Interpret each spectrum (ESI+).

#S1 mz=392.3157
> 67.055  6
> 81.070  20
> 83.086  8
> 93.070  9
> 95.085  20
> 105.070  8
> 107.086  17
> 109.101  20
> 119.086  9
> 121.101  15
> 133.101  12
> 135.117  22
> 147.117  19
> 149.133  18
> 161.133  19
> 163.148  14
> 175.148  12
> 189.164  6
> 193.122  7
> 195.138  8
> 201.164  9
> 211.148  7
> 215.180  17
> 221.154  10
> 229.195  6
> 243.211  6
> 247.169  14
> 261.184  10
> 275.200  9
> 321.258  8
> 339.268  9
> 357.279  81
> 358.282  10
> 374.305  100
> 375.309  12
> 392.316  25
The ion is C24H42NO3+. Retention 300 s.
Assigned peaks: m/z 392.316 precursor; m/z 374.305 C24H40NO2+; m/z 357.279 C24H37O2+; m/z 339.268 C24H35O+; m/z 321.258 C24H33+; m/z 275.200 C18H27O2+; m/z 261.184 C17H25O2+; m/z 247.169 C16H23O2+; m/z 243.211 C18H27+; m/z 229.195 C17H25+; m/z 221.154 C14H21O2+; m/z 215.180 C16H23+; m/z 211.148 C16H19+; m/z 201.164 C15H21+; m/z 195.138 C12H19O2+; m/z 193.122 C12H17O2+; m/z 189.164 C14H21+; m/z 175.148 C13H19+; m/z 163.148 C12H19+; m/z 161.133 C12H17+; m/z 149.133 C11H17+; m/z 147.117 C11H15+; m/z 135.117 C10H15+; m/z 121.101 C9H13+; m/z 119.086 C9H11+; m/z 109.101 C8H13+; m/z 107.086 C8H11+; m/z 105.070 C8H9+; m/z 95.085 C7H11+; m/z 93.070 C7H9+; m/z 83.086 C6H11+; m/z 81.070 C6H9+; m/z 67.055 C5H7+

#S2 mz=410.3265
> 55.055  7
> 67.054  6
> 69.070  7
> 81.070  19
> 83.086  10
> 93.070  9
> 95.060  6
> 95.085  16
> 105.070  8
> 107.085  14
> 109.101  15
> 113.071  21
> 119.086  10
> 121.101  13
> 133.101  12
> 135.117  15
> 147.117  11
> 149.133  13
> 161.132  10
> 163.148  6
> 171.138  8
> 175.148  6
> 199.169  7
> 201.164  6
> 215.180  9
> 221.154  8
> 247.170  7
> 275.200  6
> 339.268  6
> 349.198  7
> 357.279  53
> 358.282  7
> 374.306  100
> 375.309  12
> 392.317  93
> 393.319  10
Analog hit: rosiptor | C=C1CCC2C(CN)C(C3(C)CCC(O)CC3CO)CCC12C | [M+H]+ | delta +88.0524 | +C4H8O2. That gives C24H43NO4 ([M+H]+). The link is tentative. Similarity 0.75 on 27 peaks. Retention 301 s.
Assigned peaks: m/z 392.317 C24H42NO3+; m/z 374.306 C24H40NO2+; m/z 357.279 C24H37O2+; m/z 221.154 C14H21O2+; m/z 201.164 C15H21+; m/z 175.148 C13H19+; m/z 171.138 C10H19O2+; m/z 163.148 C12H19+; m/z 161.132 C12H17+; m/z 149.133 C11H17+; m/z 147.117 C11H15+; m/z 135.117 C10H15+; m/z 121.101 C9H13+; m/z 119.086 C9H11+; m/z 109.101 C8H13+; m/z 107.085 C8H11+; m/z 105.070 C8H9+; m/z 95.085 C7H11+; m/z 93.070 C7H9+; m/z 83.086 C6H11+; m/z 81.070 C6H9+; m/z 69.070 C5H9+; m/z 67.054 C5H7+

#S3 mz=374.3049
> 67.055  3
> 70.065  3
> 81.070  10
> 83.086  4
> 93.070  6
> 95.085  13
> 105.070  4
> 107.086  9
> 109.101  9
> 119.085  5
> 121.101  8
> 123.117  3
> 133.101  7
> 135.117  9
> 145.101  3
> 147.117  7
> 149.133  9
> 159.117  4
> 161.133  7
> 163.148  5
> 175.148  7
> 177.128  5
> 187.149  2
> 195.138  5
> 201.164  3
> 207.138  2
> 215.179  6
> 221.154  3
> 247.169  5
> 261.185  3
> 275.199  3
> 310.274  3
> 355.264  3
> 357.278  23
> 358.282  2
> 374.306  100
The ion is C24H40NO2+. Possibly an in-source product of S1. Retention 301 s.
Assigned peaks: m/z 374.306 precursor; m/z 357.278 C24H37O2+; m/z 310.274 C19H36NO2+; m/z 275.199 C18H27O2+; m/z 261.185 C17H25O2+; m/z 247.169 C16H23O2+; m/z 221.154 C14H21O2+; m/z 215.179 C16H23+; m/z 207.138 C13H19O2+; m/z 201.164 C15H21+; m/z 195.138 C12H19O2+; m/z 187.149 C14H19+; m/z 177.128 C12H17O+; m/z 175.148 C13H19+; m/z 163.148 C12H19+; m/z 161.133 C12H17+; m/z 159.117 C12H15+; m/z 149.133 C11H17+; m/z 147.117 C11H15+; m/z 145.101 C11H13+; m/z 135.117 C10H15+; m/z 123.117 C9H15+; m/z 121.101 C9H13+; m/z 119.085 C9H11+; m/z 109.101 C8H13+; m/z 107.086 C8H11+; m/z 105.070 C8H9+; m/z 95.085 C7H11+; m/z 93.070 C7H9+; m/z 83.086 C6H11+; m/z 81.070 C6H9+; m/z 70.065 C4H8N+; m/z 67.055 C5H7+

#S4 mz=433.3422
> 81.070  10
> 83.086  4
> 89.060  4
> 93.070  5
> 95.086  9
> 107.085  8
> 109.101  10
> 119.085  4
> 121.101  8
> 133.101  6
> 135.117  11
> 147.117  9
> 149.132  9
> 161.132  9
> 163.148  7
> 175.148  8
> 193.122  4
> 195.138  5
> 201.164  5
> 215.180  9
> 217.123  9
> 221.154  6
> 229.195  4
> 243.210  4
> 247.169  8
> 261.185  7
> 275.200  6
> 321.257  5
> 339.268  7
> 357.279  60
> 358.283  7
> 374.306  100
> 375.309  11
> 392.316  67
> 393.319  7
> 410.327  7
The ion is C26H45N2O3+. This ion alone may not settle the call. Retention 302 s.
Assigned peaks: m/z 392.316 C24H42NO3+; m/z 374.306 C24H40NO2+; m/z 357.279 C24H37O2+; m/z 339.268 C24H35O+; m/z 321.257 C24H33+; m/z 275.200 C18H27O2+; m/z 261.185 C17H25O2+; m/z 247.169 C16H23O2+; m/z 243.210 C18H27+; m/z 221.154 C14H21O2+; m/z 217.123 C14H17O2+; m/z 215.180 C16H23+; m/z 201.164 C15H21+; m/z 195.138 C12H19O2+; m/z 175.148 C13H19+; m/z 163.148 C12H19+; m/z 161.132 C12H17+; m/z 149.132 C11H17+; m/z 147.117 C11H15+; m/z 135.117 C10H15+; m/z 121.101 C9H13+; m/z 119.085 C9H11+; m/z 109.101 C8H13+; m/z 107.085 C8H11+; m/z 95.086 C7H11+; m/z 93.070 C7H9+; m/z 81.070 C6H9+

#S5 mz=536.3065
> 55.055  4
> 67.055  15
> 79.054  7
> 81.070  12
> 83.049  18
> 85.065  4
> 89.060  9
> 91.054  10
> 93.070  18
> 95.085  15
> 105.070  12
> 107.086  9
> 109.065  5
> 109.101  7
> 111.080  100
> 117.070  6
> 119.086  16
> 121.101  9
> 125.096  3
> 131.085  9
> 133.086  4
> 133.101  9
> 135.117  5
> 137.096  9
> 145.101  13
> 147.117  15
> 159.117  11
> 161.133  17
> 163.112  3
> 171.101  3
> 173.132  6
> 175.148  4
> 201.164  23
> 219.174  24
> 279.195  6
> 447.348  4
Likely formula C25H42O11 ([M+NH4]+, ion C25H46NO11+). Retention 306 s.
Assigned peaks: m/z 279.195 C17H27O3+; m/z 219.174 C15H23O+; m/z 201.164 C15H21+; m/z 175.148 C13H19+; m/z 173.132 C13H17+; m/z 161.133 C12H17+; m/z 159.117 C12H15+; m/z 147.117 C11H15+; m/z 145.101 C11H13+; m/z 137.096 C9H13O+; m/z 135.117 C10H15+; m/z 131.085 C10H11+; m/z 121.101 C9H13+; m/z 119.086 C9H11+; m/z 117.070 C9H9+; m/z 111.080 C7H11O+; m/z 109.101 C8H13+; m/z 109.065 C7H9O+; m/z 107.086 C8H11+; m/z 105.070 C8H9+; m/z 95.085 C7H11+; m/z 93.070 C7H9+; m/z 91.054 C7H7+; m/z 89.060 C4H9O2+; m/z 85.065 C5H9O+; m/z 83.049 C5H7O+; m/z 81.070 C6H9+; m/z 79.054 C6H7+; m/z 67.055 C5H7+

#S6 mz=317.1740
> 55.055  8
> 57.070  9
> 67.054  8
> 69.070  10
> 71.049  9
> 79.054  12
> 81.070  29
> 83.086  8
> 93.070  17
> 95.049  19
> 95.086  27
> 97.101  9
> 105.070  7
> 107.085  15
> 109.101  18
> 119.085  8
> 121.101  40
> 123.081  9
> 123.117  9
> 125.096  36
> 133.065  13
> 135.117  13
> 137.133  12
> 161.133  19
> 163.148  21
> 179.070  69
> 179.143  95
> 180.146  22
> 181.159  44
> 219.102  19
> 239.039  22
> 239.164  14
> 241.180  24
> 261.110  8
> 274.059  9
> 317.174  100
The ion is C19H25O4+. Retention 315 s.
Assigned peaks: m/z 317.174 precursor; m/z 219.102 C13H15O3+; m/z 181.159 C12H21O+; m/z 179.143 C12H19O+; m/z 179.070 C10H11O3+; m/z 163.148 C12H19+; m/z 161.133 C12H17+; m/z 137.133 C10H17+; m/z 135.117 C10H15+; m/z 133.065 C9H9O+; m/z 125.096 C8H13O+; m/z 123.117 C9H15+; m/z 123.081 C8H11O+; m/z 121.101 C9H13+; m/z 119.085 C9H11+; m/z 109.101 C8H13+; m/z 107.085 C8H11+; m/z 105.070 C8H9+; m/z 97.101 C7H13+; m/z 95.086 C7H11+; m/z 95.049 C6H7O+; m/z 93.070 C7H9+; m/z 83.086 C6H11+; m/z 81.070 C6H9+; m/z 79.054 C6H7+; m/z 71.049 C4H7O+; m/z 69.070 C5H9+; m/z 67.054 C5H7+; m/z 57.070 C4H9+; m/z 55.055 C4H7+

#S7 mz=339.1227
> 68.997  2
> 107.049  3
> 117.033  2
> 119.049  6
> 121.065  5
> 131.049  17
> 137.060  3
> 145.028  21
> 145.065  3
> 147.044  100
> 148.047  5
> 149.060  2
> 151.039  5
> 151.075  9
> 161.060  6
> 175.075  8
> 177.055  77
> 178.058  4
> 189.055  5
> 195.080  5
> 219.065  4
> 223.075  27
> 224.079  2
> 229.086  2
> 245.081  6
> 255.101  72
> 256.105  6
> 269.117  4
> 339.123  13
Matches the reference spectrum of Demethoxycurcumin. Formula C20H18O5, ion [M+H]+, structure COc1cc(C=CC(=O)CC(=O)C=Cc2ccc(O)cc2)ccc1O. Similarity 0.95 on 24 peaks. Retention 322 s.
Assigned peaks: m/z 339.123 precursor; m/z 269.117 C17H17O3+; m/z 255.101 C16H15O3+; m/z 229.086 C14H13O3+; m/z 223.075 C15H11O2+; m/z 219.065 C12H11O4+ (piece *C(=O)CC(=O)C=Cc1ccc(O)c(OC)c1); m/z 195.080 C14H11O+; m/z 189.055 C11H9O3+; m/z 177.055 C10H9O3+ feruloyl acylium; m/z 175.075 C11H11O2+; m/z 161.060 C10H9O2+ (piece *CC(=O)C=Cc1ccc(O)cc1); m/z 151.075 C9H11O2+; m/z 151.039 C8H7O3+; m/z 149.060 C9H9O2+; m/z 147.044 C9H7O2+ coumaroyl acylium; m/z 145.065 C10H9O+; m/z 145.028 C9H5O2+; m/z 137.060 C8H9O2+; m/z 131.049 C9H7O+; m/z 121.065 C8H9O+ (piece *C=Cc1ccc(O)cc1); m/z 119.049 C8H7O+ (piece *C=Cc1ccc(O)cc1); m/z 117.033 C8H5O+; m/z 107.049 C7H7O+; m/z 68.997 C3HO2+

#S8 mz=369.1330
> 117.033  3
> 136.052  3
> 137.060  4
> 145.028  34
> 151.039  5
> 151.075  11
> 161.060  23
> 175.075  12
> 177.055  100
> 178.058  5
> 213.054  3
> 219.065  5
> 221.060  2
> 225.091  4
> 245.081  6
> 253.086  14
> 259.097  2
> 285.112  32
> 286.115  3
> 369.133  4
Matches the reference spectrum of curcumin. Formula C21H20O6, ion [M+H]+, structure COc1cc(C=CC(=O)CC(=O)C=Cc2ccc(O)c(OC)c2)ccc1O. Alternative with the same formula: COc1cc(C=CC(=O)C=C(O)C=Cc2ccc(O)c(OC)c2)ccc1O. Retention 323 s.
Assigned peaks: m/z 369.133 precursor; m/z 285.112 C17H17O4+; m/z 259.097 C15H15O4+; m/z 253.086 C16H13O3+; m/z 245.081 C14H13O4+; m/z 225.091 C15H13O2+; m/z 221.060 C15H9O2+; m/z 219.065 C12H11O4+; m/z 213.054 C13H9O3+; m/z 177.055 C10H9O3+; m/z 175.075 C11H11O2+; m/z 161.060 C10H9O2+; m/z 151.075 C9H11O2+; m/z 151.039 C8H7O3+; m/z 145.028 C9H5O2+; m/z 137.060 C8H9O2+; m/z 117.033 C8H5O+

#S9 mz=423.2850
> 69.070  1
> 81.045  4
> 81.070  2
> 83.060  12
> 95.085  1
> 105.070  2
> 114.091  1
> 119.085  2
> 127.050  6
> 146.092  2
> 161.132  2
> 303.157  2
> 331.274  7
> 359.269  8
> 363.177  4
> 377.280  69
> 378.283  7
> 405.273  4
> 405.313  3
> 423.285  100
Likely formula C23H38N2O5 ([M+H]+, ion C23H39N2O5+). Retention 332 s.
Assigned peaks: m/z 423.285 precursor; m/z 405.273 C23H37N2O4+; m/z 377.280 C22H37N2O3+; m/z 359.269 C22H35N2O2+; m/z 331.274 C21H35N2O+; m/z 127.050 C5H7N2O2+; m/z 83.060 C4H7N2+; m/z 81.045 C4H5N2+

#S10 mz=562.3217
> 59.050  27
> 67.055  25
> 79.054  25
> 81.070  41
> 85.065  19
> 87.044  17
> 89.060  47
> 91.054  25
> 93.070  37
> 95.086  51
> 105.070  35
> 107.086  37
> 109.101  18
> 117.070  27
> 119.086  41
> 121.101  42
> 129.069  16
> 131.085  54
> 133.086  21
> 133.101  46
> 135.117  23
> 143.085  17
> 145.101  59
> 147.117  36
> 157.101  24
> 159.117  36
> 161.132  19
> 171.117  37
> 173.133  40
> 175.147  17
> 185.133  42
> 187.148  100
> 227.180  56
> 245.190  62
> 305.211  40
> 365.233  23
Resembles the [M+NH4]+ spectrum of a known compound (C=C1C(OC2OC(CO)C(O)C(O)C2O)CC2C(C)(C)C(O)CCC2(C)C1CCC(C)=CCOC(=O)CC(=O)O, m/z 588.3378); the precursor differs by -C2H2. Formula C27H44O11, [M+NH4]+. Treat the relationship as a lead only. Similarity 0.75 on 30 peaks. Retention 336 s.
Assigned peaks: m/z 227.180 C17H23+; m/z 187.148 C14H19+; m/z 185.133 C14H17+; m/z 175.147 C13H19+; m/z 173.133 C13H17+; m/z 171.117 C13H15+; m/z 161.132 C12H17+; m/z 159.117 C12H15+; m/z 157.101 C12H13+; m/z 147.117 C11H15+; m/z 145.101 C11H13+; m/z 143.085 C11H11+; m/z 135.117 C10H15+; m/z 131.085 C10H11+; m/z 129.069 C10H9+; m/z 121.101 C9H13+; m/z 119.086 C9H11+; m/z 117.070 C9H9+; m/z 109.101 C8H13+; m/z 107.086 C8H11+; m/z 105.070 C8H9+; m/z 95.086 C7H11+; m/z 93.070 C7H9+; m/z 91.054 C7H7+; m/z 81.070 C6H9+; m/z 79.054 C6H7+; m/z 67.055 C5H7+

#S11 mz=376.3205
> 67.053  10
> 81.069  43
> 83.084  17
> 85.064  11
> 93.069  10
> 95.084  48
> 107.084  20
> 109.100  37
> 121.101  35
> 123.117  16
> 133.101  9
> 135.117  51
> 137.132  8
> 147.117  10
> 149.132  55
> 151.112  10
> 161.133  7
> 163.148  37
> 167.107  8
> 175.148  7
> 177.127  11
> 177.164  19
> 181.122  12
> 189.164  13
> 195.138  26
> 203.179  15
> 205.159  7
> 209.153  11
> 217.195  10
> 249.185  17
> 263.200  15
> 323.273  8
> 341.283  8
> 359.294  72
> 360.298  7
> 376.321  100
The ion is C24H42NO2+. Retention 337 s.
Assigned peaks: m/z 376.321 precursor; m/z 359.294 C24H39O2+; m/z 341.283 C24H37O+; m/z 323.273 C24H35+; m/z 263.200 C17H27O2+; m/z 249.185 C16H25O2+; m/z 217.195 C16H25+; m/z 209.153 C13H21O2+; m/z 205.159 C14H21O+; m/z 203.179 C15H23+; m/z 195.138 C12H19O2+; m/z 189.164 C14H21+; m/z 181.122 C11H17O2+; m/z 177.164 C13H21+; m/z 177.127 C12H17O+; m/z 175.148 C13H19+; m/z 167.107 C10H15O2+; m/z 163.148 C12H19+; m/z 161.133 C12H17+; m/z 151.112 C10H15O+; m/z 149.132 C11H17+; m/z 147.117 C11H15+; m/z 137.132 C10H17+; m/z 135.117 C10H15+; m/z 123.117 C9H15+; m/z 121.101 C9H13+; m/z 67.053 C5H7+

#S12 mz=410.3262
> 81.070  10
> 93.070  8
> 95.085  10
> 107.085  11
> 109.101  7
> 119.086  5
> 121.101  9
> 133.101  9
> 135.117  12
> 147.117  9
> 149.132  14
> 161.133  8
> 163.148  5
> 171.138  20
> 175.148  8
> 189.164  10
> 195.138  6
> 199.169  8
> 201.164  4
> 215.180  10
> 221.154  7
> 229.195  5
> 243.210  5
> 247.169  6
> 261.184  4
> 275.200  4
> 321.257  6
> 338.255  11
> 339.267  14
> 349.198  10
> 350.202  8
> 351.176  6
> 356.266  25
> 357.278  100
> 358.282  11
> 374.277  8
C24H40O4, [M+NH4]+: Deoxycholic acid or an isomer (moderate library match). CC(CCC(=O)O)C1CCC2C3CCC4CC(O)CCC4(C)C3CC(O)C12C The isomer ChenoDeoxyCholic acid (CC(CCC(=O)O)C1CCC2C3C(O)CC4CC(O)CCC4(C)C3CCC12C) fits about as well. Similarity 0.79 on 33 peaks. Retention 340 s.
Assigned peaks: m/z 357.278 C24H37O2+; m/z 339.267 C24H35O+; m/z 321.257 C24H33+; m/z 221.154 C14H21O2+; m/z 215.180 C16H23+; m/z 201.164 C15H21+; m/z 195.138 C12H19O2+; m/z 189.164 C14H21+; m/z 175.148 C13H19+; m/z 163.148 C12H19+; m/z 161.133 C12H17+; m/z 149.132 C11H17+; m/z 147.117 C11H15+; m/z 135.117 C10H15+; m/z 121.101 C9H13+; m/z 119.086 C9H11+; m/z 109.101 C8H13+; m/z 107.085 C8H11+; m/z 95.085 C7H11+; m/z 93.070 C7H9+; m/z 81.070 C6H9+

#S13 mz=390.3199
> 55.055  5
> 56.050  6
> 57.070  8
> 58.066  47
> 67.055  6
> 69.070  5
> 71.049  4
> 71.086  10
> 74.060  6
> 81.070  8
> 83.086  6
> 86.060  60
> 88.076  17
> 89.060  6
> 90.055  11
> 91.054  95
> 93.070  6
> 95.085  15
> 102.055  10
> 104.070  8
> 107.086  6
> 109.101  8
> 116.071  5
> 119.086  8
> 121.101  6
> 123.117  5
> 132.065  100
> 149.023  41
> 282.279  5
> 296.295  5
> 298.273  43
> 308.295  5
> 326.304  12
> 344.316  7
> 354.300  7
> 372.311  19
Likely formula C21H43NO5 ([M+H]+, ion C21H44NO5+). Retention 361 s.
Assigned peaks: m/z 372.311 C21H42NO4+; m/z 354.300 C21H40NO3+; m/z 344.316 C20H42NO3+; m/z 326.304 C20H40NO2+; m/z 308.295 C20H38NO+; m/z 298.273 C18H36NO2+; m/z 296.295 C19H38NO+; m/z 282.279 C18H36NO+; m/z 132.065 C5H10NO3+; m/z 123.117 C9H15+; m/z 121.101 C9H13+; m/z 119.086 C9H11+; m/z 116.071 C5H10NO2+; m/z 109.101 C8H13+; m/z 107.086 C8H11+; m/z 104.070 C4H10NO2+; m/z 102.055 C4H8NO2+; m/z 95.085 C7H11+; m/z 93.070 C7H9+; m/z 91.054 C7H7+; m/z 90.055 C3H8NO2+; m/z 88.076 C4H10NO+; m/z 86.060 C4H8NO+; m/z 83.086 C6H11+; m/z 81.070 C6H9+; m/z 74.060 C3H8NO+; m/z 71.086 C5H11+; m/z 71.049 C4H7O+; m/z 69.070 C5H9+; m/z 67.055 C5H7+; m/z 58.066 C3H8N+; m/z 57.070 C4H9+; m/z 56.050 C3H6N+; m/z 55.055 C4H7+

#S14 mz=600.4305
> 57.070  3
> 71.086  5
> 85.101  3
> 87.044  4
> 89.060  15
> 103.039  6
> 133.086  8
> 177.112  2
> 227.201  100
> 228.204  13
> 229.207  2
Likely formula C29H58O11 ([M+NH4]+, ion C29H62NO11+). Retention 394 s.
Structure candidates for C29H58O11 [M+NH4]+, most likely first: CCCCCCCCCCCC(=O)OCCOCCOCCOCCOCC(O)COCCOCCOCCO (in silico): 0.05; CCCCCCCCCCCC(=O)OCCOCC(O)COCCOCCOCCOCCOCCOCCO (in silico): 0.04; CCCCCCCCCCCC(=O)OCCOCCOCCOCCOCCOCCOCCOCC(O)CO (in silico): 0.03; CCCCCCCCCCCC(=O)OCCOCCOCCOCC(O)COCCOCCOCCOCCO (in silico): 0.03; none of these: 0.85
Assigned peaks: m/z 227.201 C14H27O2+; m/z 103.039 C4H7O3+; m/z 89.060 C4H9O2+; m/z 71.086 C5H11+

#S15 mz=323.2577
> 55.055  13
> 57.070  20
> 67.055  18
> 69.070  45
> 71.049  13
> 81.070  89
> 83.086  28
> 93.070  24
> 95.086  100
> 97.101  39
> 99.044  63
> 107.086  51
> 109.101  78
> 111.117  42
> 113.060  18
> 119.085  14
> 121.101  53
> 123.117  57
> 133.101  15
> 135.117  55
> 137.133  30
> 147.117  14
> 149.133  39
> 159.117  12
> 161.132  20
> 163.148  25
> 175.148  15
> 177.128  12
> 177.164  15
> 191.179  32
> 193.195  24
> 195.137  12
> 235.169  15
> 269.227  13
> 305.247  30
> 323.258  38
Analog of FA 20:4; mass difference +18.0106, +H2O. That gives C20H35O3+. The scaffold is a hypothesis. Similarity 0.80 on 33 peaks. Retention 402 s.
Assigned peaks: m/z 323.258 precursor; m/z 305.247 C20H33O2+; m/z 269.227 C20H29+; m/z 235.169 C15H23O2+; m/z 191.179 C14H23+; m/z 177.164 C13H21+; m/z 177.128 C12H17O+; m/z 175.148 C13H19+; m/z 163.148 C12H19+; m/z 161.132 C12H17+; m/z 159.117 C12H15+; m/z 149.133 C11H17+; m/z 147.117 C11H15+; m/z 137.133 C10H17+; m/z 135.117 C10H15+; m/z 123.117 C9H15+; m/z 121.101 C9H13+; m/z 119.085 C9H11+; m/z 113.060 C6H9O2+; m/z 111.117 C8H15+; m/z 109.101 C8H13+; m/z 107.086 C8H11+; m/z 99.044 C5H7O2+; m/z 97.101 C7H13+; m/z 95.086 C7H11+; m/z 93.070 C7H9+; m/z 83.086 C6H11+; m/z 81.070 C6H9+

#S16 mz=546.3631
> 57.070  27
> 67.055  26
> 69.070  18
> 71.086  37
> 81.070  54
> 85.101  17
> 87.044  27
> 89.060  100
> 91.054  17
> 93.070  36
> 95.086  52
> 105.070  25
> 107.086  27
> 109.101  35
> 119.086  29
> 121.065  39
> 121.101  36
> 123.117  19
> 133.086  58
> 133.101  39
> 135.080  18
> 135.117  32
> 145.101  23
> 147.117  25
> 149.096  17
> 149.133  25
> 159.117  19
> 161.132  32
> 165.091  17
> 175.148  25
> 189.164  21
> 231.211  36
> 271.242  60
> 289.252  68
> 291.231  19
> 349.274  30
Likely formula C28H48O9 ([M+NH4]+, ion C28H52NO9+). Retention 414 s.
Assigned peaks: m/z 349.274 C22H37O3+; m/z 291.231 C19H31O2+; m/z 289.252 C20H33O+; m/z 271.242 C20H31+; m/z 231.211 C17H27+; m/z 189.164 C14H21+; m/z 175.148 C13H19+; m/z 165.091 C10H13O2+; m/z 161.132 C12H17+; m/z 159.117 C12H15+; m/z 149.133 C11H17+; m/z 149.096 C10H13O+; m/z 147.117 C11H15+; m/z 145.101 C11H13+; m/z 135.117 C10H15+; m/z 135.080 C9H11O+; m/z 123.117 C9H15+; m/z 121.101 C9H13+; m/z 121.065 C8H9O+; m/z 119.086 C9H11+; m/z 109.101 C8H13+; m/z 107.086 C8H11+; m/z 105.070 C8H9+; m/z 95.086 C7H11+; m/z 93.070 C7H9+; m/z 91.054 C7H7+; m/z 89.060 C4H9O2+; m/z 87.044 C4H7O2+; m/z 85.101 C6H13+; m/z 81.070 C6H9+; m/z 71.086 C5H11+; m/z 69.070 C5H9+; m/z 67.055 C5H7+; m/z 57.070 C4H9+

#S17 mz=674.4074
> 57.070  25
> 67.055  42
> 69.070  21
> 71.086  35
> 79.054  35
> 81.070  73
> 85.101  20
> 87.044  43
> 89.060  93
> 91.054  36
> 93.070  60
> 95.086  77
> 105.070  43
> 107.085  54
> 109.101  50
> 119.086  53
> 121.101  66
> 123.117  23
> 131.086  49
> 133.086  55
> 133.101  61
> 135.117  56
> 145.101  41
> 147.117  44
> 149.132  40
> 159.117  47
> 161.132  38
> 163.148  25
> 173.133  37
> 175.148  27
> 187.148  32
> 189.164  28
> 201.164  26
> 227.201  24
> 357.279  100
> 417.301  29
Best formula C34H56O12 as [M+NH4]+; not identified further. Retention 429 s.
Assigned peaks: m/z 417.301 C26H41O4+; m/z 357.279 C24H37O2+; m/z 227.201 C14H27O2+; m/z 201.164 C15H21+; m/z 189.164 C14H21+; m/z 187.148 C14H19+; m/z 175.148 C13H19+; m/z 173.133 C13H17+; m/z 163.148 C12H19+; m/z 161.132 C12H17+; m/z 159.117 C12H15+; m/z 149.132 C11H17+; m/z 147.117 C11H15+; m/z 145.101 C11H13+; m/z 135.117 C10H15+; m/z 131.086 C10H11+; m/z 123.117 C9H15+; m/z 121.101 C9H13+; m/z 119.086 C9H11+; m/z 109.101 C8H13+; m/z 107.085 C8H11+; m/z 105.070 C8H9+; m/z 95.086 C7H11+; m/z 93.070 C7H9+; m/z 91.054 C7H7+; m/z 89.060 C4H9O2+; m/z 87.044 C4H7O2+; m/z 85.101 C6H13+; m/z 81.070 C6H9+; m/z 79.054 C6H7+; m/z 71.086 C5H11+; m/z 69.070 C5H9+; m/z 67.055 C5H7+; m/z 57.070 C4H9+

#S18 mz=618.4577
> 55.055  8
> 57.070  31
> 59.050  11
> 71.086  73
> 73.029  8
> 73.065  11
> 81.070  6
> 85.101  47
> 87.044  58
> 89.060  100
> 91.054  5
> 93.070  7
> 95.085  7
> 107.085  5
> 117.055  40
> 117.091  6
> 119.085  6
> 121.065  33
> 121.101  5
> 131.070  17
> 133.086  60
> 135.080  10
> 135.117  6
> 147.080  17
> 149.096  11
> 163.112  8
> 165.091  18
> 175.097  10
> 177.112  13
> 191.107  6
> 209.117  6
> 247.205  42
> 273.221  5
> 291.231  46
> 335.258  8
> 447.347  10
Likely formula C33H60O9 ([M+NH4]+, ion C33H64NO9+). Retention 430 s.
Assigned peaks: m/z 335.258 C21H35O3+; m/z 291.231 C19H31O2+; m/z 273.221 C19H29O+; m/z 247.205 C17H27O+; m/z 209.117 C12H17O3+; m/z 191.107 C12H15O2+; m/z 175.097 C8H15O4+; m/z 165.091 C10H13O2+; m/z 163.112 C11H15O+; m/z 149.096 C10H13O+; m/z 147.080 C10H11O+; m/z 135.117 C10H15+; m/z 135.080 C9H11O+; m/z 131.070 C6H11O3+; m/z 121.101 C9H13+; m/z 121.065 C8H9O+; m/z 119.085 C9H11+; m/z 117.091 C6H13O2+; m/z 117.055 C5H9O3+; m/z 107.085 C8H11+; m/z 95.085 C7H11+; m/z 93.070 C7H9+; m/z 91.054 C7H7+; m/z 87.044 C4H7O2+; m/z 85.101 C6H13+; m/z 81.070 C6H9+; m/z 73.065 C4H9O+; m/z 73.029 C3H5O2+; m/z 71.086 C5H11+; m/z 59.050 C3H7O+; m/z 57.070 C4H9+; m/z 55.055 C4H7+

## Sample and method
Species: Homo sapiens
MS platform: Q Exactive
Study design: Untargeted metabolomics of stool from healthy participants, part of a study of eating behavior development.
Extract: ethanol-water (9:1)
Material: stool
Clinical group: healthy
Method: C18 RP-UHPLC, Q Exactive, positive mode
Study: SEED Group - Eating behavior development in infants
Keywords: Metabolomics
